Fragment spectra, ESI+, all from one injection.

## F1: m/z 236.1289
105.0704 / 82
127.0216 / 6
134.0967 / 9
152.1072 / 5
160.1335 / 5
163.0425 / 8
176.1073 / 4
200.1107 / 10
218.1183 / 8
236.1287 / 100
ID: The ion is C13H18NO3+. Estimated probability 0.99. RT 1.8 min.
Annotated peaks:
  105.0704 C8H9+
  134.0967 C9H12N+
  152.1072 C9H14NO+ (loss of C4H4O2)
  176.1073 C11H14NO+ (loss of C2H4O2)
  218.1183 C13H16NO2+ (loss of H2O)
  236.1287 precursor

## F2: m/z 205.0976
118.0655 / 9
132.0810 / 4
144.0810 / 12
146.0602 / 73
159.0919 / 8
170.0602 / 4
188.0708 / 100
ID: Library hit: Tryptophan; C11H12N2O2; [M+H]+; NC(Cc1c[nH]c2ccccc12)C(=O)O. Ambiguous: O=C(O)CNCc1c[nH]c2ccccc12 fits too. (Organoheterocyclic compounds / Indoles and derivatives). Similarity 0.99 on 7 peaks. RT 1.8 min.
Annotated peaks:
  118.0655 C8H8N+ (loss of C3H5NO2)
  132.0810 C9H10N+ (loss of C2H3NO2)
  144.0810 C10H10N+ (loss of CH3NO2)
  146.0602 C9H8NO+ (loss of C2H5NO)
  159.0919 C10H11N2+ (loss of CH2O2)
  170.0602 C11H8NO+ (loss of H2O + NH3)
  188.0708 C11H10NO2+ (loss of NH3)

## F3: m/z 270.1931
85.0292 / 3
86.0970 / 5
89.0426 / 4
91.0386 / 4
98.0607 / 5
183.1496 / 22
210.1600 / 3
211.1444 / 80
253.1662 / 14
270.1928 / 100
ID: The ion is C12H24N5O2+. Likely class: Carboxylic acids and derivatives. Estimated probability 1.00. RT 1.8 min.
Annotated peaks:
  85.0292 C4H5O2+
  86.0970 C5H12N+
  98.0607 C5H8NO+
  183.1496 C10H19N2O+ (loss of C2H5N3O)
  210.1600 C11H20N3O+ (loss of CH4N2O)
  211.1444 C11H19N2O2+ (loss of CH5N3)
  253.1662 C12H21N4O2+ (loss of NH3)
  270.1928 precursor

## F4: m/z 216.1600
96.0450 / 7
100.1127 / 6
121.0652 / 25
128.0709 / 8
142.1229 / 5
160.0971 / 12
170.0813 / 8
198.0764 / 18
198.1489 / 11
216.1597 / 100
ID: Ion C11H22NO3+, likely [M+H]+ of C11H21NO3; structure open. Estimated probability 0.91. RT 1.8 min.
Annotated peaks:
  96.0450 C5H6NO+
  100.1127 C6H14N+
  121.0652 C8H9O+ (loss of C3H13NO2)
  128.0709 C6H10NO2+ (loss of C5H12O)
  142.1229 C8H16NO+ (loss of C3H6O2)
  160.0971 C7H14NO3+ (loss of C4H8)
  198.1489 C11H20NO2+ (loss of H2O)
  216.1597 precursor

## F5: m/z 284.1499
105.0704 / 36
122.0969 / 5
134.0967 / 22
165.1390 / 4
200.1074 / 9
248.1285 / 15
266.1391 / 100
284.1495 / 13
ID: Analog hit: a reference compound | OCC(O)C(O)C(O)C(CO)NCCc1ccccc1 | [M+H]+ | delta -2.0157 | -H2. 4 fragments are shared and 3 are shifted. Ion C14H22NO5+, neutral C14H21NO5. Probably two fewer hydrogens (one more ring or double bond); the site is not known. The link is tentative. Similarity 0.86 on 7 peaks. RT 1.8 min.
Annotated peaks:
  105.0704 C8H9+
  122.0969 C8H12N+
  134.0967 C9H12N+
  248.1285 C14H18NO3+ (loss of 2 H2O)
  266.1391 C14H20NO4+ (loss of H2O)
  284.1495 precursor

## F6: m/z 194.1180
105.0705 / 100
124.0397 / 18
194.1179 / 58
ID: The ion is C11H16NO2+. Estimated probability 1.00. RT 1.8 min.
Annotated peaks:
  105.0705 C8H9+ (loss of C3H7NO2)
  124.0397 C6H6NO2+ (loss of C5H10)
  194.1179 precursor

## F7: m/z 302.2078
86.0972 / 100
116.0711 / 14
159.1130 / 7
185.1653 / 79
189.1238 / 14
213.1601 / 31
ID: Ion C14H28N3O4+, likely [M+H]+ of C14H27N3O4; structure open. Likely class: Polypeptides. Estimated probability 0.97. RT 1.9 min.
Annotated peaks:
  86.0972 C5H12N+
  116.0711 C5H10NO2+
  159.1130 C7H15N2O2+
  185.1653 C10H21N2O+
  189.1238 C8H17N2O3+
  213.1601 C11H21N2O2+ (loss of C3H7NO2)

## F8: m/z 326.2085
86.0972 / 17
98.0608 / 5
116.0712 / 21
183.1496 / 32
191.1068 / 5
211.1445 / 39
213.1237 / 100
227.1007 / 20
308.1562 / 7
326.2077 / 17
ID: Ion C16H28N3O4+, likely [M+H]+ of C16H27N3O4; structure open. Likely class: Polypeptides. Estimated probability 0.95. RT 1.9 min.
Annotated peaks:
  86.0972 C5H12N+
  98.0608 C5H8NO+
  116.0712 C5H10NO2+
  183.1496 C10H19N2O+
  191.1068 C12H15O2+
  211.1445 C11H19N2O2+
  213.1237 C10H17N2O3+
  326.2077 precursor
Ranked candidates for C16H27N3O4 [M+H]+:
  Ile-Pro-Pro, CCC(C)C(N)C(=O)N1CCCC1C(=O)N1CCCC1C(=O)O: 47%
  Leu-Pro-Pro, CC(C)CC(N)C(=O)N1CCCC1C(=O)N1CCCC1C(=O)O: 32%
  something else: 21%

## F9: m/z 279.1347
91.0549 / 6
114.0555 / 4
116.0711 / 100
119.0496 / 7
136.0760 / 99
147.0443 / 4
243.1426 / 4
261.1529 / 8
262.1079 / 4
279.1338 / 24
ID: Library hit: tyrosyl-proline; C14H18N2O4; [M+H]+; C1(C(=O)O)CCCN1C(=O)C(N)Cc1ccc(O)cc1. (Organic acids and derivatives / Carboxylic acids and derivatives). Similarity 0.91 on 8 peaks. RT 1.9 min.
Annotated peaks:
  91.0549 C7H7+ benzyl/tropylium
  114.0555 C5H8NO2+ from *N1CCCC1C(=O)O
  116.0711 C5H10NO2+ from *N1CCCC1C(=O)O
  119.0496 C8H7O+
  136.0760 C8H10NO+ tyrosine immonium
  147.0443 C9H7O2+
  262.1079 C14H16NO4+ (loss of NH3)
  279.1338 precursor

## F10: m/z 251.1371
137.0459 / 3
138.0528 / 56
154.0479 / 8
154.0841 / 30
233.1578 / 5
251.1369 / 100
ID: Ion C11H20N2NaO3+, likely [M+Na]+ of C11H20N2O3; structure open. Likely class: Carboxylic acids and derivatives. Estimated probability 0.98. RT 1.9 min.
Annotated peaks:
  138.0528 C5H9NNaO2+
  154.0479 C5H9NNaO3+ (loss of C6H11N)
  154.0841 C6H13NNaO2+ (loss of C5H7NO)
  251.1369 precursor
Ranked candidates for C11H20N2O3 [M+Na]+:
  Leucylproline, CC(C)CC(N)C(=O)N1CCCC1C(=O)O: 14%
  H-Ile-Pro-OH, CCC(C)C(N)C(=O)N1CCCC1C(=O)O: 8%
  Pro-ile, CCC(C)C(NC(=O)C1CCCN1)C(=O)O: 6%
  something else: 72%

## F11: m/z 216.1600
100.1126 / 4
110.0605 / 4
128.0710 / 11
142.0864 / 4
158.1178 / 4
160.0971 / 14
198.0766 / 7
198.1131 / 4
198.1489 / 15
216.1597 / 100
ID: Ion C11H22NO3+, likely [M+H]+ of C11H21NO3; structure open. Estimated probability 0.73. RT 1.9 min.
Annotated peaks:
  100.1126 C6H14N+
  110.0605 C6H8NO+
  128.0710 C6H10NO2+ (loss of C5H12O)
  142.0864 C7H12NO2+ (loss of C4H10O)
  158.1178 C8H16NO2+ (loss of C3H6O)
  160.0971 C7H14NO3+ (loss of C4H8)
  198.1489 C11H20NO2+ (loss of H2O)
  216.1597 precursor

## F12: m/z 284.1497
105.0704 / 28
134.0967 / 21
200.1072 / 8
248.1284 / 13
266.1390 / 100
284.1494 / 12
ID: Ion C14H22NO5+, likely [M+H]+ of C14H21NO5; structure open. Estimated probability 0.97. RT 1.9 min.
Annotated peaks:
  105.0704 C8H9+
  134.0967 C9H12N+
  200.1072 C13H14NO+ (loss of CH8O4)
  248.1284 C14H18NO3+ (loss of 2 H2O)
  266.1390 C14H20NO4+ (loss of H2O)
  284.1494 precursor
Ranked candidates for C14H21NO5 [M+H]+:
  3,4,5,6-tetrahydroxy-2-(2-phenylethylamino)hexanal, O=CC(NCCc1ccccc1)C(O)C(O)C(O)CO: 14%
  OCC1OC(O)(CNCCc2ccccc2)C(O)C1O (in silico): 5%
  OC1COC(O)(CNCCc2ccccc2)C(O)C1O (in silico): 5%
  OCC1(O)OC(CNCCc2ccccc2)C(O)C1O: 3%
  something else: 73%

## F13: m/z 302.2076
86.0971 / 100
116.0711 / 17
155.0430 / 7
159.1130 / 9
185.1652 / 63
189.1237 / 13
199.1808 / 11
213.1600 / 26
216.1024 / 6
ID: Ion C14H28N3O4+, likely [M+H]+ of C14H27N3O4; structure open. Likely class: Polypeptides. Estimated probability 0.97. RT 2.0 min.
Annotated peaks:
  86.0971 C5H12N+
  116.0711 C5H10NO2+
  159.1130 C7H15N2O2+
  185.1652 C10H21N2O+
  189.1237 C8H17N2O3+
  199.1808 C11H23N2O+
  213.1600 C11H21N2O2+ (loss of C3H7NO2)

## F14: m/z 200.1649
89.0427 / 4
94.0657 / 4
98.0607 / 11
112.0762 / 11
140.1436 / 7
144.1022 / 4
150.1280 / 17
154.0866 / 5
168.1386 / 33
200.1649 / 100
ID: The ion is C11H22NO2+. Estimated probability 0.99. RT 2.0 min.
Annotated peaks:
  94.0657 C6H8N+
  98.0607 C5H8NO+
  112.0762 C6H10NO+ (loss of C5H12O)
  140.1436 C9H18N+ (loss of C2H4O2)
  144.1022 C7H14NO2+ (loss of C4H8)
  150.1280 C10H16N+ (loss of CH6O2)
  168.1386 C10H18NO+ (loss of CH4O)
  200.1649 precursor

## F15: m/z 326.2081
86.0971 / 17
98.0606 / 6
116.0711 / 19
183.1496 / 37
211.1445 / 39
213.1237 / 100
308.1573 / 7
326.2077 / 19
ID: Ion C16H28N3O4+, likely [M+H]+ of C16H27N3O4; structure open. Likely class: Polypeptides. Estimated probability 0.96. RT 2.0 min.
Annotated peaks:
  86.0971 C5H12N+
  98.0606 C5H8NO+
  116.0711 C5H10NO2+
  183.1496 C10H19N2O+
  211.1445 C11H19N2O2+
  213.1237 C10H17N2O3+
  326.2077 precursor
Ranked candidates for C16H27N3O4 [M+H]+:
  Ile-Pro-Pro, CCC(C)C(N)C(=O)N1CCCC1C(=O)N1CCCC1C(=O)O: 47%
  Leu-Pro-Pro, CC(C)CC(N)C(=O)N1CCCC1C(=O)N1CCCC1C(=O)O: 32%
  something else: 21%

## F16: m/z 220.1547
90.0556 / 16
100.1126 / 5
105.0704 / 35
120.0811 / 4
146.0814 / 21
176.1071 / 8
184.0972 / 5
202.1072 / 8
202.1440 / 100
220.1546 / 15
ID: Ion C10H22NO4+, likely [M+H]+ of C10H21NO4; structure open. Estimated probability 0.97. RT 2.0 min.
Annotated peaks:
  90.0556 C3H8NO2+
  100.1126 C6H14N+
  105.0704 C8H9+
  120.0811 C8H10N+
  146.0814 C6H12NO3+ (loss of C4H10O)
  202.1440 C10H20NO3+ (loss of H2O)
  220.1546 precursor

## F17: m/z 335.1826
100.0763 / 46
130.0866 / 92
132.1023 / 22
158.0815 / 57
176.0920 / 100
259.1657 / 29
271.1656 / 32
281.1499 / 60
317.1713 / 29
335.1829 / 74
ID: Ion C14H27N2O7+, likely [M+H]+ of C14H26N2O7; structure open. Likely class: Carboxylic acids and derivatives. Estimated probability 0.97. RT 2.0 min.
Annotated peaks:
  100.0763 C5H10NO+
  130.0866 C6H12NO2+
  132.1023 C6H14NO2+
  158.0815 C7H12NO3+
  176.0920 C7H14NO4+
  259.1657 C12H23N2O4+ (loss of C2H4O3)
  271.1656 C13H23N2O4+ (loss of CH2O2 + H2O)
  281.1499 C14H21N2O4+ (loss of 3 H2O)
  317.1713 C14H25N2O6+ (loss of H2O)
  335.1829 precursor

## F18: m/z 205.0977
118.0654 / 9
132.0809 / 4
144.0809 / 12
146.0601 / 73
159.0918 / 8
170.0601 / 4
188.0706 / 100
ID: C11H12N2O2, seen as [M+H]+. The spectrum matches Tryptophan, c1ccc2[nH]cc(CC(N)C(=O)O)c2c1 (MSI level 2). The isomer O=C(O)CNCc1c[nH]c2ccccc12 fits about as well. Belongs to Organoheterocyclic compounds > Indoles and derivatives. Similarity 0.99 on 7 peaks. RT 2.0 min.
Annotated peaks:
  118.0654 C8H8N+ (loss of C3H5NO2)
  132.0809 C9H10N+ (loss of C2H3NO2)
  144.0809 C10H10N+ (loss of CH3NO2)
  146.0601 C9H8NO+ (loss of C2H5NO)
  159.0918 C10H11N2+ (loss of CH2O2)
  170.0601 C11H8NO+ (loss of H2O + NH3)
  188.0706 C11H10NO2+ (loss of NH3)

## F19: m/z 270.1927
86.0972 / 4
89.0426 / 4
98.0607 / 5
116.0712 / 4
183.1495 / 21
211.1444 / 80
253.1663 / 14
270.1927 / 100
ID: Ion C12H24N5O2+, likely [M+H]+ of C12H23N5O2; structure open. Likely class: Carboxylic acids and derivatives. Estimated probability 0.96. RT 2.0 min.
Annotated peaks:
  86.0972 C5H12N+
  98.0607 C5H8NO+
  116.0712 C5H10NO2+
  183.1495 C10H19N2O+ (loss of C2H5N3O)
  211.1444 C11H19N2O2+ (loss of CH5N3)
  253.1663 C12H21N4O2+ (loss of NH3)
  270.1927 precursor
Ranked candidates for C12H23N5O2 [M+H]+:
  cyclo(L-Leu-Arg), CC(C)CC1NC(=O)C(CCCNC(=N)N)NC1=O: 42%
  CCC(C)C1NC(=O)C(CCCNC(=N)N)NC1=O (in silico): 8%
  something else: 50%

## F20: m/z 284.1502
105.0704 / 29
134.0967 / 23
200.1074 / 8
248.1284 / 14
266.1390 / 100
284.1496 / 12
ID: Ion C14H22NO5+, likely [M+H]+ of C14H21NO5; structure open. Estimated probability 0.99. RT 2.0 min.
Annotated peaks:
  105.0704 C8H9+
  134.0967 C9H12N+
  200.1074 C13H14NO+ (loss of CH8O4)
  248.1284 C14H18NO3+ (loss of 2 H2O)
  266.1390 C14H20NO4+ (loss of H2O)
  284.1496 precursor

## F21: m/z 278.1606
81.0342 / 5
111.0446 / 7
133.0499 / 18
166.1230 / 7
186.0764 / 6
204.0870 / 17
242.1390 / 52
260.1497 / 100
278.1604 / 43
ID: Ion formula probably C12H24NO6+. Estimated probability 0.83. RT 2.1 min.
Annotated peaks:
  81.0342 C5H5O+
  111.0446 C6H7O2+
  133.0499 C5H9O4+
  166.1230 C10H16NO+
  204.0870 C8H14NO5+ (loss of C4H10O)
  242.1390 C12H20NO4+ (loss of 2 H2O)
  260.1497 C12H22NO5+ (loss of H2O)
  278.1604 precursor

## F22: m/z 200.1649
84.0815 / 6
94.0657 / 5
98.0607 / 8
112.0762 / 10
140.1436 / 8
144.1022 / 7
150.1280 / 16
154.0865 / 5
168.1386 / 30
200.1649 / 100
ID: The ion is C11H22NO2+. Estimated probability 0.99. RT 2.1 min.
Annotated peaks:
  84.0815 C5H10N+
  94.0657 C6H8N+
  98.0607 C5H8NO+
  112.0762 C6H10NO+ (loss of C5H12O)
  140.1436 C9H18N+ (loss of C2H4O2)
  144.1022 C7H14NO2+ (loss of C4H8)
  150.1280 C10H16N+ (loss of CH6O2)
  168.1386 C10H18NO+ (loss of CH4O)
  200.1649 precursor

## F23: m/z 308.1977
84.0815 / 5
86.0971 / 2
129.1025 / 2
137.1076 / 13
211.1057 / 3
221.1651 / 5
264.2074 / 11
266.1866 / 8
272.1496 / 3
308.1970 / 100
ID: Ion C16H26N3O3+, likely [M+H]+ of C16H25N3O3; structure open. Likely class: Carboxylic acids and derivatives. Estimated probability 0.92. RT 2.1 min.
Annotated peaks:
  84.0815 C5H10N+
  86.0971 C5H12N+
  129.1025 C6H13N2O+
  137.1076 C8H13N2+
  221.1651 C13H21N2O+ (loss of C3H5NO2)
  264.2074 C15H26N3O+ (loss of CO2)
  266.1866 C14H24N3O2+ (loss of C2H2O)
  308.1970 precursor
Ranked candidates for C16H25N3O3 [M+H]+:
  CC(=O)NC(CCCCNCCCc1cccnc1)C(=O)O (in silico): 15%
  CC(=O)NC(CCCCN=c1cc(C)n(C)c(C)c1)C(=O)O (in silico): 3%
  something else: 82%

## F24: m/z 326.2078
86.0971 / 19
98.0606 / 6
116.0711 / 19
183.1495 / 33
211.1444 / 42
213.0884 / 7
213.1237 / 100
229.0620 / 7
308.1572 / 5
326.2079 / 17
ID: Ion C16H28N3O4+, likely [M+H]+ of C16H27N3O4; structure open. Likely class: Polypeptides. Estimated probability 0.96. RT 2.1 min.
Annotated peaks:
  86.0971 C5H12N+
  98.0606 C5H8NO+
  116.0711 C5H10NO2+
  183.1495 C10H19N2O+
  211.1444 C11H19N2O2+
  213.0884 C9H13N2O4+
  213.1237 C10H17N2O3+
  326.2079 precursor
Ranked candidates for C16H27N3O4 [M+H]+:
  Ile-Pro-Pro, CCC(C)C(N)C(=O)N1CCCC1C(=O)N1CCCC1C(=O)O: 47%
  Leu-Pro-Pro, CC(C)CC(N)C(=O)N1CCCC1C(=O)N1CCCC1C(=O)O: 32%
  something else: 21%

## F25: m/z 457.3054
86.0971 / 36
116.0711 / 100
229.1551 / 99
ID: The ion is C22H41N4O6+. Likely class: Carboxylic acids and derivatives. Estimated probability 0.98. RT 2.1 min.
Annotated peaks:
  86.0971 C5H12N+
  116.0711 C5H10NO2+
  229.1551 C11H21N2O3+

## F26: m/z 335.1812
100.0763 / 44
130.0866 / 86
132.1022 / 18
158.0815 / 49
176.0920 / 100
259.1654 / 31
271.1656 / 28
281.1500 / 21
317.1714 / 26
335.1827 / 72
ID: Ion C14H27N2O7+, likely [M+H]+ of C14H26N2O7; structure open. Likely class: Carboxylic acids and derivatives. Estimated probability 0.98. RT 2.1 min.
Annotated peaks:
  100.0763 C5H10NO+
  130.0866 C6H12NO2+
  132.1022 C6H14NO2+
  158.0815 C7H12NO3+
  176.0920 C7H14NO4+
  259.1654 C12H23N2O4+ (loss of C2H4O3)
  271.1656 C13H23N2O4+ (loss of CH2O2 + H2O)
  281.1500 C14H21N2O4+ (loss of 3 H2O)
  317.1714 C14H25N2O6+ (loss of H2O)
  335.1827 precursor

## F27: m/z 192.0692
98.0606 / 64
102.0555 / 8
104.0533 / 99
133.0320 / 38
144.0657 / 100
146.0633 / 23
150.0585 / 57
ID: Neutral formula C7H13NO3S ([M+H]+); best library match N-acetyl-dl-methionine, SMILES CSCCC(NC(C)=O)C(=O)O. Ambiguous: CCCC(=O)NC(CS)C(=O)O fits too. Class: Organic acids and derivatives / Carboxylic acids and derivatives. RT 2.1 min.
Annotated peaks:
  98.0606 C5H8NO+ (loss of C2H6O2S)
  102.0555 C4H8NO2+ (loss of C3H6OS)
  104.0533 C4H10NS+ (loss of C3H4O3)
  133.0320 C5H9O2S+ (loss of C2H5NO)
  144.0657 C6H10NO3+ (loss of CH4S)
  146.0633 C6H12NOS+ (loss of CH2O2)
  150.0585 C5H12NO2S+ (loss of C2H2O)

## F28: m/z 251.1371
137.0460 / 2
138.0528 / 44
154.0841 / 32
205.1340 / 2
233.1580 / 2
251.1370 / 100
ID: Ion C11H20N2NaO3+, likely [M+Na]+ of C11H20N2O3; structure open. Likely class: Carboxylic acids and derivatives. Estimated probability 0.97. RT 2.1 min.
Annotated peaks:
  138.0528 C5H9NNaO2+
  154.0841 C6H13NNaO2+ (loss of C5H7NO)
  251.1370 precursor
Ranked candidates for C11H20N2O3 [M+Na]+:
  Leucylproline, CC(C)CC(N)C(=O)N1CCCC1C(=O)O: 20%
  H-Ile-Pro-OH, CCC(C)C(N)C(=O)N1CCCC1C(=O)O: 13%
  Pro-ile, CCC(C)C(NC(=O)C1CCCN1)C(=O)O: 5%
  something else: 62%

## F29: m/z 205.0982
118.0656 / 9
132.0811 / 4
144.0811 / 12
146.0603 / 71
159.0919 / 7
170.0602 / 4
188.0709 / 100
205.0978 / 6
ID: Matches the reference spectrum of Tryptophan. Formula C11H12N2O2, ion [M+H]+, structure NC(Cc1c[nH]c2ccccc12)C(=O)O. The spectrum does not separate it from O=C(O)CNCc1c[nH]c2ccccc12. Belongs to Indoles and derivatives. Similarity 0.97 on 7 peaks. RT 2.1 min.
Annotated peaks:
  118.0656 C8H8N+ (loss of C3H5NO2)
  132.0811 C9H10N+ (loss of C2H3NO2)
  144.0811 C10H10N+ (loss of CH3NO2)
  146.0603 C9H8NO+ (loss of C2H5NO)
  159.0919 C10H11N2+ (loss of CH2O2)
  170.0602 C11H8NO+ (loss of H2O + NH3)
  188.0709 C11H10NO2+ (loss of NH3)
  205.0978 precursor

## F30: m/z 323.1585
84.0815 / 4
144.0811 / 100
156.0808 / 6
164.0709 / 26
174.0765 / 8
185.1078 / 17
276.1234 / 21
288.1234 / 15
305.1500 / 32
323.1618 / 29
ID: Ion C16H23N2O5+, likely [M+H]+ of C16H22N2O5; structure open. Estimated probability 0.95. RT 2.1 min.
Annotated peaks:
  84.0815 C5H10N+
  144.0811 C10H10N+
  156.0808 C11H10N+
  164.0709 C9H10NO2+
  174.0765 C7H12NO4+
  185.1078 C12H13N2+
  276.1234 C15H18NO4+ (loss of CH5NO)
  288.1234 C16H18NO4+ (loss of H2O + NH3)
  305.1500 C16H21N2O4+ (loss of H2O)
  323.1618 precursor
Ranked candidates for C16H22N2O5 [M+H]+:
  OCC1OC(O)C(NCCc2c[nH]c3ccccc23)C(O)C1O (in silico): 7%
  NCCc1cn(C2OC(CO)C(O)C(O)C2O)c2ccccc12: 6%
  OCC1OC(NCCc2c[nH]c3ccccc23)C(O)C(O)C1O (in silico): 3%
  something else: 84%

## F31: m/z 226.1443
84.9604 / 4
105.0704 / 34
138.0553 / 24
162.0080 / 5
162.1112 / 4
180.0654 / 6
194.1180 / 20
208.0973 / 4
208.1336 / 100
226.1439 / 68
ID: Ion C12H20NO3+, likely [M+H]+ of C12H19NO3; structure open. Estimated probability 0.83. RT 2.1 min.
Annotated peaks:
  105.0704 C8H9+
  138.0553 C7H8NO2+ (loss of C5H12O)
  194.1180 C11H16NO2+ (loss of CH4O)
  208.1336 C12H18NO2+ (loss of H2O)
  226.1439 precursor

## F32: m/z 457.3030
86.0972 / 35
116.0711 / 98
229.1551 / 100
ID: The ion is C22H41N4O6+. Likely class: Carboxylic acids and derivatives. Estimated probability 0.98. RT 2.1 min.
Annotated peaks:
  86.0972 C5H12N+
  116.0711 C5H10NO2+
  229.1551 C11H21N2O3+

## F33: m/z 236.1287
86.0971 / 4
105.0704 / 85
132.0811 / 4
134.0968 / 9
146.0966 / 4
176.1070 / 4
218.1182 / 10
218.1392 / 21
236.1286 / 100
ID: The ion is C13H18NO3+. Estimated probability 0.99. RT 2.1 min.
Annotated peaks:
  86.0971 C5H12N+
  105.0704 C8H9+
  132.0811 C9H10N+
  134.0968 C9H12N+
  146.0966 C10H12N+ (loss of C3H6O3)
  176.1070 C11H14NO+ (loss of C2H4O2)
  218.1182 C13H16NO2+ (loss of H2O)
  236.1286 precursor

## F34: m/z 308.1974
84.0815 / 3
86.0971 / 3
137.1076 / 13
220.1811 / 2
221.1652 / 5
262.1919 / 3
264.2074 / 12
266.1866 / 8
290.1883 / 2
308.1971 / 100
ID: Ion C16H26N3O3+, likely [M+H]+ of C16H25N3O3; structure open. Likely class: Carboxylic acids and derivatives. Estimated probability 0.92. RT 2.2 min.
Annotated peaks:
  84.0815 C5H10N+
  86.0971 C5H12N+
  137.1076 C8H13N2+
  220.1811 C13H22N3+ (loss of C3H4O3)
  221.1652 C13H21N2O+ (loss of C3H5NO2)
  262.1919 C15H24N3O+ (loss of CH2O2)
  264.2074 C15H26N3O+ (loss of CO2)
  266.1866 C14H24N3O2+ (loss of C2H2O)
  290.1883 C16H24N3O2+ (loss of H2O)
  308.1971 precursor
Ranked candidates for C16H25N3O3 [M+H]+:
  CC(=O)NC(CCCCNCCCc1cccnc1)C(=O)O (in silico): 15%
  CC(=O)NC(CCCCN=c1cc(C)n(C)c(C)c1)C(=O)O (in silico): 3%
  something else: 82%

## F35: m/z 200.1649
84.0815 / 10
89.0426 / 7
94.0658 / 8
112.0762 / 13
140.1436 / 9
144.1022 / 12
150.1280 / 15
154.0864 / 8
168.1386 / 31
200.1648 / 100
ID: The ion is C11H22NO2+. Estimated probability 0.99. RT 2.2 min.
Annotated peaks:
  84.0815 C5H10N+
  94.0658 C6H8N+
  112.0762 C6H10NO+ (loss of C5H12O)
  140.1436 C9H18N+ (loss of C2H4O2)
  144.1022 C7H14NO2+ (loss of C4H8)
  150.1280 C10H16N+ (loss of CH6O2)
  168.1386 C10H18NO+ (loss of CH4O)
  200.1648 precursor

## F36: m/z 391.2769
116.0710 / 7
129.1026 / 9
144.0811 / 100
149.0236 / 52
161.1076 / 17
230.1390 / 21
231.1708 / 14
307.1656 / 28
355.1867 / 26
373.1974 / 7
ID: Lipid FA 16:4 amide of tryptamine (C26H34N2O, [M+H]+), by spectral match. (N-acyl amide). RT 2.2 min.
Annotated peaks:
  129.1026 C6H13N2O+
  144.0811 C10H10N+
  161.1076 C10H13N2+

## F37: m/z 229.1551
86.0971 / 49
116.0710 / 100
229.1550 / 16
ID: Ion C11H21N2O3+, likely [M+H]+ of C11H20N2O3; structure open. Likely class: Carboxylic acids and derivatives. Estimated probability 0.99. RT 2.2 min.
Annotated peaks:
  86.0971 C5H12N+
  116.0710 C5H10NO2+
  229.1550 precursor
Ranked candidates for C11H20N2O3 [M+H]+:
  H-Ile-Pro-OH, CCC(C)C(N)C(=O)N1CCCC1C(=O)O: 29%
  Leucylproline, CC(C)CC(N)C(=O)N1CCCC1C(=O)O: 17%
  something else: 54%

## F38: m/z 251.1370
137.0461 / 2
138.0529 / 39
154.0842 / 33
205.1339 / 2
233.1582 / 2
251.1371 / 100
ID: Ion C11H20N2NaO3+, likely [M+Na]+ of C11H20N2O3; structure open. Likely class: Carboxylic acids and derivatives. Estimated probability 0.98. RT 2.2 min.
Annotated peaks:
  138.0529 C5H9NNaO2+
  154.0842 C6H13NNaO2+ (loss of C5H7NO)
  251.1371 precursor
Ranked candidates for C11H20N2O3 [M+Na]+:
  Leucylproline, CC(C)CC(N)C(=O)N1CCCC1C(=O)O: 20%
  H-Ile-Pro-OH, CCC(C)C(N)C(=O)N1CCCC1C(=O)O: 13%
  Pro-ile, CCC(C)C(NC(=O)C1CCCN1)C(=O)O: 5%
  something else: 62%

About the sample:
Organism or sample type: Mus musculus
Mass spectrometer: Q Exactive
Study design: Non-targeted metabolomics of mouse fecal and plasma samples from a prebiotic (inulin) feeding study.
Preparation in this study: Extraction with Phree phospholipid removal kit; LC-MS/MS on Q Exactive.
Treatment: inulin prebiotic
Material: feces
Extract: Phree phospholipid removal kit
Title: Plasma and Fecal Samples
Keywords: metabolomics, plasma
